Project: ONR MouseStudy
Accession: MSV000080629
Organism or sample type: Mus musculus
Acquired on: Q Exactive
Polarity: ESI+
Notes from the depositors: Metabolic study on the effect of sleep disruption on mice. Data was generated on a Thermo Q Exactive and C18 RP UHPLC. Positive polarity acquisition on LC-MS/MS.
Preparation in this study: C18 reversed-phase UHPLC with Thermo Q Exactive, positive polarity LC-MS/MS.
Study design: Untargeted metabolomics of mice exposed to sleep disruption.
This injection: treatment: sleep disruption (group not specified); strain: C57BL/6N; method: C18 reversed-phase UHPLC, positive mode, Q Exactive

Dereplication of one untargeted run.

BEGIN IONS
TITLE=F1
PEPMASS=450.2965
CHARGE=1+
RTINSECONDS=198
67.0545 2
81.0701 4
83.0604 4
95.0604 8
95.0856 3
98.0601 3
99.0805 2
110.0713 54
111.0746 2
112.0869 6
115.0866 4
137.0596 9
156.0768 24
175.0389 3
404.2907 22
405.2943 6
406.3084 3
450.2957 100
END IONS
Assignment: Ion formula probably C24H40N3O5+. Estimated probability 0.58.
Fragment ions: m/z 67.0545 C5H7+ | m/z 81.0701 C6H9+ | m/z 83.0604 C4H7N2+ | m/z 95.0604 C5H7N2+ | m/z 95.0856 C7H11+ | m/z 98.0601 C5H8NO+ | m/z 99.0805 C6H11O+ | m/z 110.0713 C5H8N3+ | m/z 112.0869 C5H10N3+ | m/z 115.0866 C5H11N2O+ | m/z 137.0596 C8H9O2+ | m/z 156.0768 C6H10N3O2+ | m/z 175.0389 C10H7O3+ | m/z 404.2907 C23H38N3O3+ (CH2O2 lost) | m/z 406.3084 C23H40N3O3+ (CO2 lost) | m/z 450.2957 C24H40N3O5+ precursor

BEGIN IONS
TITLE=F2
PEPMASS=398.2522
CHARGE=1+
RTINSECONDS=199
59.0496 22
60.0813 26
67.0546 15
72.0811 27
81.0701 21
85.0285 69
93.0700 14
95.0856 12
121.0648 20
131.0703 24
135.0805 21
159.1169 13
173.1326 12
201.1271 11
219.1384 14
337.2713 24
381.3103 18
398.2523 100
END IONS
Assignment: CAR 14:3;O2, C21H35NO6, [M+H]+; acylcarnitine by its class-specific fragments.
Fragment ions: m/z 59.0496 C3H7O+ | m/z 60.0813 C3H10N+ | m/z 67.0546 C5H7+ | m/z 72.0811 C4H10N+ | m/z 81.0701 C6H9+ | m/z 85.0285 C4H5O2+ | m/z 93.0700 C7H9+ | m/z 95.0856 C7H11+ | m/z 121.0648 C8H9O+ | m/z 131.0703 C6H11O3+ | m/z 135.0805 C9H11O+ | m/z 159.1169 C12H15+ | m/z 173.1326 C13H17+ | m/z 201.1271 C14H17O+ | m/z 219.1384 C14H19O2+ | m/z 398.2523 C21H36NO6+ precursor

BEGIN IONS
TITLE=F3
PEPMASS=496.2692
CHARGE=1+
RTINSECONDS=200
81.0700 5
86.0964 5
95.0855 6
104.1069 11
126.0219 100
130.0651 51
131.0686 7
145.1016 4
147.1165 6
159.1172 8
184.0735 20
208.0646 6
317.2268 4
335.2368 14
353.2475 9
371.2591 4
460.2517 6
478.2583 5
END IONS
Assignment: Composition C26H42NO6S+; not identified further. Likely class: Steroids and steroid derivatives. Estimated probability 1.00.
Fragment ions: m/z 81.0700 C6H9+ | m/z 86.0964 C5H12N+ | m/z 95.0855 C7H11+ | m/z 104.1069 C5H14NO+ | m/z 126.0219 C2H8NO3S+ | m/z 130.0651 C9H8N+ | m/z 145.1016 C11H13+ | m/z 147.1165 C11H15+ | m/z 159.1172 C12H15+ | m/z 184.0735 C9H12O4+• | m/z 208.0646 C7H14NO4S+ | m/z 317.2268 C24H29+ | m/z 335.2368 C24H31O+ | m/z 353.2475 C24H33O2+ | m/z 371.2591 C24H35O3+ | m/z 460.2517 C26H38NO4S+ (2 H2O lost)

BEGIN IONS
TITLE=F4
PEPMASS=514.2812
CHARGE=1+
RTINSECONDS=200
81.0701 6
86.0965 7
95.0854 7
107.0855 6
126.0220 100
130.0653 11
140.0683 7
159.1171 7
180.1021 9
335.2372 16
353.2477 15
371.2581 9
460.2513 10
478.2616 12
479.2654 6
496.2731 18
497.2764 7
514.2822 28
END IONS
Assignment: Composition C26H44NO7S+; not identified further. Likely class: Steroids and steroid derivatives. Estimated probability 1.00.
Fragment ions: m/z 81.0701 C6H9+ | m/z 86.0965 C5H12N+ | m/z 95.0854 C7H11+ | m/z 107.0855 C8H11+ | m/z 126.0220 C2H8NO3S+ | m/z 130.0653 C9H8N+ | m/z 159.1171 C12H15+ | m/z 180.1021 C10H14NO2+ | m/z 335.2372 C24H31O+ | m/z 353.2477 C24H33O2+ | m/z 371.2581 C24H35O3+ | m/z 460.2513 C26H38NO4S+ (3 H2O lost) | m/z 478.2616 C26H40NO5S+ (2 H2O lost) | m/z 496.2731 C26H42NO6S+ (H2O lost) | m/z 514.2822 C26H44NO7S+ precursor

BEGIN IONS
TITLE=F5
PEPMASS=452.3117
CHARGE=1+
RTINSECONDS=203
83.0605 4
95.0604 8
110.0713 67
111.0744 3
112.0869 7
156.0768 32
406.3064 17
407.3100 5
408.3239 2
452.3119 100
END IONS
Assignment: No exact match. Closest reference: FA 18:2 amide of histidine ([M+H]+ 418.3064), shifted by +34.0055 (+H2O2). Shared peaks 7, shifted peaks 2. So [M+H]+ of C24H41N3O5. Most simply two hydroxyls across a double bond, position undetermined. The scaffold is a hypothesis.
Fragment ions: m/z 83.0605 C4H7N2+ | m/z 95.0604 C5H7N2+ | m/z 110.0713 C5H8N3+ | m/z 112.0869 C5H10N3+ | m/z 156.0768 C6H10N3O2+ | m/z 406.3064 C23H40N3O3+ (CH2O2 lost) | m/z 452.3119 C24H42N3O5+ precursor

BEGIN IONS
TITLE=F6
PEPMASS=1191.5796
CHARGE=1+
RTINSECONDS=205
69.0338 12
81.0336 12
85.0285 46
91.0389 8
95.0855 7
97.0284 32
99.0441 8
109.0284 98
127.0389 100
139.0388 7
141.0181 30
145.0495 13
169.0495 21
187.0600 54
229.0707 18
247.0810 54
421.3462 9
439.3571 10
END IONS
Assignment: Composition C57H91O26+; not identified further. Likely class: Organooxygen compounds. Estimated probability 0.98.
Fragment ions: m/z 69.0338 C4H5O+ | m/z 81.0336 C5H5O+ | m/z 85.0285 C4H5O2+ | m/z 91.0389 C3H7O3+ | m/z 95.0855 C7H11+ | m/z 97.0284 C5H5O2+ | m/z 99.0441 C5H7O2+ | m/z 109.0284 C6H5O2+ | m/z 127.0389 C6H7O3+ | m/z 139.0388 C7H7O3+ | m/z 141.0181 C6H5O4+ | m/z 145.0495 C6H9O4+ | m/z 169.0495 C8H9O4+ | m/z 187.0600 C8H11O5+ | m/z 229.0707 C10H13O6+ | m/z 247.0810 C10H15O7+ | m/z 421.3462 C30H45O+ | m/z 439.3571 C30H47O2+

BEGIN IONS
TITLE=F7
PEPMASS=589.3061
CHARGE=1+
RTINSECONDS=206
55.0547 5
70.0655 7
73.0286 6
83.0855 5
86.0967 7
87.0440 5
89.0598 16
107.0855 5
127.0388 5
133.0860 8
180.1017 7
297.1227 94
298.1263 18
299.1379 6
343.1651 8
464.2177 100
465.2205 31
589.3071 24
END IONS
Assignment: C33H41N4O6+; most likely C33H40N4O6 as [M+H]+. No structure assigned. Likely class: Tetrapyrroles and derivatives. Estimated probability 0.91.
Structure candidates for C33H40N4O6 [M+H]+, most likely first: CCC1=C(C)C(C=c2[nH]c(=Cc3[nH]c(CC4NC(=O)C(C)=C4CC)c(C)c3CCC(=O)O)c(CCC(=O)O)c2C)=NC1=O: 0.30 | none of these: 0.70
Fragment ions: m/z 55.0547 C4H7+ | m/z 70.0655 C4H8N+ | m/z 73.0286 C3H5O2+ | m/z 83.0855 C6H11+ | m/z 86.0967 C5H12N+ | m/z 87.0440 C4H7O2+ | m/z 107.0855 C8H11+ | m/z 127.0388 C6H7O3+ | m/z 180.1017 C10H14NO2+ | m/z 297.1227 C17H17N2O3+ | m/z 299.1379 C17H19N2O3+ | m/z 343.1651 C19H23N2O4+ | m/z 464.2177 C26H30N3O5+ | m/z 589.3071 C33H41N4O6+ precursor

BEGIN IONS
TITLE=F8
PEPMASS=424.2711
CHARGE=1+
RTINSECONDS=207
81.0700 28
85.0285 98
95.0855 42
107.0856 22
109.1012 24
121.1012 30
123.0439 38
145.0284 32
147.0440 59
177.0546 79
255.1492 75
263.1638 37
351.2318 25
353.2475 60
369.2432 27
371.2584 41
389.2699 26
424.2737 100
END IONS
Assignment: acylcarnitine; CAR 16:4;O2; C23H37NO6; [M+H]+.
Fragment ions: m/z 81.0700 C6H9+ | m/z 85.0285 C4H5O2+ | m/z 95.0855 C7H11+ | m/z 107.0856 C8H11+ | m/z 109.1012 C8H13+ | m/z 121.1012 C9H13+ | m/z 123.0439 C7H7O2+ | m/z 145.0284 C9H5O2+ | m/z 147.0440 C9H7O2+ | m/z 177.0546 C10H9O3+ | m/z 263.1638 C16H23O3+ | m/z 424.2737 C23H38NO6+ precursor
